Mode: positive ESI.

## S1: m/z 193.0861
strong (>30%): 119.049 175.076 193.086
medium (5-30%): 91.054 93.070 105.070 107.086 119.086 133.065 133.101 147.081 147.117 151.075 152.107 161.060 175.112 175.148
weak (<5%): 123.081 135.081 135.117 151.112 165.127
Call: Fragment formulas: 175.076 C11H11O2+, 119.049 C8H7O+, 91.054 C7H7+. Composition C11H13O3+; not identified further. Confidence 0.99. It comes off at 414 s.

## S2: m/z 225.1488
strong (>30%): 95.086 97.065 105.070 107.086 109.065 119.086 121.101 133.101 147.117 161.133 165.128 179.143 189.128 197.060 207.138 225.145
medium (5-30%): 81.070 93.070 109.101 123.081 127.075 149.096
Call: Unassigned. It comes off at 414 s.

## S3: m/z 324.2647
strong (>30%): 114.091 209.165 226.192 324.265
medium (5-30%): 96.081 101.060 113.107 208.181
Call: Assigned ions: 226.192 C12H24N3O+, 209.165 C12H21N2O+, 114.091 C6H12NO+. Ion C18H34N3O2+, likely [M+H]+ of C18H33N3O2; structure open. Confidence 0.75. It comes off at 420 s.
Ranked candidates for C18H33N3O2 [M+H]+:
- CCCCCC(=O)NCCCCCC(=O)NCCCCCC#N (in silico) 10%
- none of these 90%

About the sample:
Source given for the study: environmental samples
Instrument: Q Exactive
Study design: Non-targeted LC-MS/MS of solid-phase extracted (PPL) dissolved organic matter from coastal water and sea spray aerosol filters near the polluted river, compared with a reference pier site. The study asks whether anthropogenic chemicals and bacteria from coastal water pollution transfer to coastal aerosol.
Material: aerosol filter extract
Project: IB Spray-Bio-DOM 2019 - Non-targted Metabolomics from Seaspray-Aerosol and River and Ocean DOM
